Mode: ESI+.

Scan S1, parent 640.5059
95.0592 5 C5H7N2+
100.1103 7 C6H14N+
102.0539 5 C4H8NO2+
110.0689 3
114.0909 8 C6H12NO+
116.0698 25 C5H10NO2+
117.0734 4
142.0857 9 C7H12NO2+
185.1661 6
196.1326 17 C11H18NO2+
199.1806 10 C11H23N2O+
210.1517 5
213.1230 20 C10H17N2O3+
213.1582 7 C11H21N2O2+
214.1270 2
215.1386 3
227.1758 28
245.0768 8
298.1566 3
326.2437 28
327.2463 4
340.2590 100
341.2630 22
342.2641 3
409.2849 2
421.2127 3
439.3255 16 C23H43N4O4+
440.3281 5
453.3426 92 C24H45N4O4+
453.3966 5 C28H53O4+
454.3463 19
455.3465 5
467.3557 3
506.2111 2
527.2878 2
640.5094 11 C33H66N7O5+ precursor
-> C33H66N7O5+; most likely C33H65N7O5 as [M+H]+. No structure assigned. Class: Carboxylic acids and derivatives. Confidence 0.96. Retention 305 s.

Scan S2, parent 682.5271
100.1103 1
102.0531 1
114.0899 3 C6H12NO+
116.0694 2 C5H10NO2+
131.1286 1
142.0857 5 C7H12NO2+
185.1634 1
196.1327 7 C11H18NO2+
199.1796 5 C11H23N2O+
210.1502 1
213.1248 2
213.1599 1
227.1750 12 C12H23N2O2+
228.1781 1
230.1973 1 C10H24N5O+
240.1800 1
326.2468 1
340.2591 26
341.2630 5
343.2814 5
344.2848 1
453.3434 14
454.3459 4
455.3477 1
456.3644 3
569.4498 1
682.5320 100 C34H68N9O5+ precursor
-> C34H68N9O5+; most likely C34H67N9O5 as [M+H]+. No structure assigned. Class: Carboxylic acids and derivatives. Confidence 0.96. Retention 314 s.

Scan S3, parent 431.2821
101.0698 9 C4H9N2O+
128.1062 9 C7H14NO+
129.1021 4
132.1012 4 C6H14NO2+
171.1492 3
173.1283 100 C8H17N2O2+
174.1315 8
201.1233 38 C9H17N2O3+
202.1268 4
231.1701 30 C11H23N2O3+
232.1728 4
300.1918 4
-> C20H39N4O6+; most likely C20H38N4O6 as [M+H]+. No structure assigned. Confidence 0.99. Retention 318 s.
Possible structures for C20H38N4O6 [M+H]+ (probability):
  CC(C)CC(NC(=O)C(NC(=O)C(NC(=O)C(N)C(C)O)C(C)C)C(C)C)C(=O)O (in silico), p=8%
  CCC(C)C(NC(=O)C(NC(=O)C(NC(=O)C(N)C(C)O)C(C)C)C(C)C)C(=O)O (in silico), p=6%
  something else, p=86%

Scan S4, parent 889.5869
173.1283 23 C8H17N2O2+
201.1231 43 C9H17N2O3+
202.1266 4
245.1860 100
246.1890 14
314.2074 27
315.2111 5
427.2910 3
445.3015 65
446.3054 17
447.3068 3
467.2822 2
546.9179 2
-> Ion formula C42H81N8O12+; adduct and structure open. Confidence 0.96. Retention 347 s.

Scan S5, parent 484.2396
120.0797 36 C8H10N+
121.0829 3
155.1172 3
166.0863 59 C9H12NO2+
167.0891 5
173.1286 7 C8H17N2O2+
174.0912 10 C11H12NO+
192.1017 54 C11H14NO2+
193.1049 6
202.0861 92 C12H12NO2+
203.0894 11
213.1599 2
219.1493 4
220.0966 43 C12H14NO3+
221.0999 5
257.1286 3
265.1544 100
266.1578 13
273.1593 13
274.1627 2
301.1543 59
302.1575 10
319.1646 4
-> C26H34N3O6+; most likely C26H33N3O6 as [M+H]+. No structure assigned. Confidence 0.96. Retention 420 s.

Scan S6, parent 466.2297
95.0840 14 C7H11+
97.0627 6
98.9828 8
102.0539 8 C4H8NO2+
102.1095 6
107.0839 6 C8H11+
109.1006 15 C8H13+
114.0911 6 C6H12NO+
115.0854 17 C5H11N2O+
116.0693 16 C5H10NO2+
120.0796 15 C8H10N+
123.1159 6 C9H15+
128.1049 10 C7H14NO+
129.1019 100
130.0467 9
130.1044 11
142.0852 9 C7H12NO2+
147.1113 7 C6H15N2O2+
148.0590 7 C5H10NO4+
172.0609 6 C7H10NO4+
192.0961 7 C6H14N3O4+
205.1342 10 C12H17N2O+
212.1749 6 C11H22N3O+
220.0887 14
226.1518 6 C11H20N3O2+
238.1549 10
243.1820 7
257.1974 17
368.9576 14
374.9604 8
375.2959 9
378.2835 8
385.2910 6
386.2912 6
452.3126 6
456.6568 7
-> Ion formula C26H32N3O5+; adduct and structure open. This ion alone may not settle the call. Confidence 0.93. Retention 423 s.

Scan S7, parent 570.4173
116.0695 3
129.1019 5
185.1646 56 C10H21N2O+
186.1681 7
199.1806 26 C11H23N2O+
213.1596 100 C11H21N2O2+
214.1624 14
227.1750 28 C12H23N2O2+
228.1792 2
245.1859 24
246.1891 4
281.2229 6
326.2435 38 C17H32N3O3+
327.2477 6
340.2598 4
358.2690 6 C18H36N3O4+
411.3313 8
439.3272 8
570.4219 18 C29H56N5O6+ precursor
-> C29H56N5O6+; most likely C29H55N5O6 as [M+H]+. No structure assigned. Confidence 1.00. Retention 464 s.

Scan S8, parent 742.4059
130.0646 37 C9H8N+
159.0914 100 C10H11N2+
173.1288 17 C8H17N2O2+
185.1644 14 C10H21N2O+
187.0855 12 C11H11N2O+
201.1233 40 C9H17N2O3+
213.1582 11 C11H21N2O2+
231.1711 94
232.1730 10
253.0965 10 C15H13N2O2+
257.1495 13
270.1236 29
284.1355 15
288.1341 9
300.1922 22
312.1336 79
313.1355 19
328.2220 9
330.2363 9
356.2184 29
369.1926 17
387.2032 11
395.1705 41
410.2651 12
413.1822 50
414.1840 15
431.1901 11
431.2859 40
494.2377 25
495.2439 9
512.2502 33 C26H34N5O6+
513.2531 11
530.2587 9
617.3651 16
724.4009 15 C37H54N7O8+
742.4116 28 C37H56N7O9+ precursor
-> C37H56N7O9+; most likely C37H55N7O9 as [M+H]+. No structure assigned. Class: Peptidomimetics. Confidence 0.93. Retention 467 s.

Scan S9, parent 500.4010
101.1080 3
128.1044 3
129.1011 29
130.0855 55 C6H12NO2+
131.0893 3
145.0869 4
147.1122 100 C6H15N2O2+
148.1158 6
161.0378 2
225.1555 2
236.1440 6 C17H18N+
260.1980 8
285.1251 2
308.2955 6 C20H38NO+
326.3049 26 C20H40NO2+
327.3104 4
354.2974 3
362.1511 3
383.2100 7
482.3889 3
500.4048 100 C27H54N3O5+ precursor
-> C27H54N3O5+; most likely C27H53N3O5 as [M+H]+. No structure assigned. Confidence 0.97. Retention 551 s.

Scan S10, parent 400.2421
95.0826 2
102.0888 2
116.9663 2
117.0888 2 C6H13O2+
118.9815 3
125.0239 2 C6H5O3+
125.1318 2 C9H17+
128.0477 2
132.1010 2 C6H14NO2+
134.9762 4
136.0765 2 C8H10NO+
143.0357 3
144.0626 2 C4H11NNaO3+
174.0525 8
175.0572 2
197.9718 2
203.0410 2
212.2371 12 C14H30N+
213.2408 3
220.0882 2
228.0522 2
230.2493 6
235.1101 2
257.9405 2
265.0364 3
269.1447 2
275.0464 2
276.1814 3
287.1633 15
288.1656 4
301.2586 2
318.2586 2
336.1173 2
382.2389 3
390.2009 2
400.2450 100 C22H35NNaO4+ precursor
-> C22H35NNaO4+; most likely C22H35NO4 as [M+Na]+. No structure assigned. This ion alone may not settle the call. Confidence 0.93. Retention 582 s.

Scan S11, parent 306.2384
97.0999 4 C7H13+
105.0686 12 C8H9+
117.0681 9 C9H9+
119.0848 3
131.0851 19 C10H11+
134.9543 4
136.9738 6
246.2213 100 C17H28N+
247.2249 15
288.2309 18 C19H30NO+
-> Ion formula C19H32NO2+; adduct and structure open. Confidence 0.98. Retention 585 s.

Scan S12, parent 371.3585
97.1005 3
111.0432 3
129.0996 6
143.1200 4
171.1105 2
185.1641 2
240.2685 100 C16H34N+
241.2720 22
242.2710 2
258.2789 58 C16H36NO+
259.2813 4
268.2617 5 C17H34NO+
315.2755 2
353.3535 5 C22H45N2O+
371.3628 8 C22H47N2O2+ precursor
-> C22H47N2O2+; most likely C22H46N2O2 as [M+H]+. No structure assigned. Confidence 0.93. Retention 607 s.

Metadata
Source: Photorhabdus or Xenorhabdus
Mass spectrometer: impact
Preparation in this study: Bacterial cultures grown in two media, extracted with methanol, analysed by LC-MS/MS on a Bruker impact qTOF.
Material: bacterial culture extract
Method: Bruker impact qTOF LC-MS/MS
Extract: methanol
Data set: PhotoXeno Thai screen
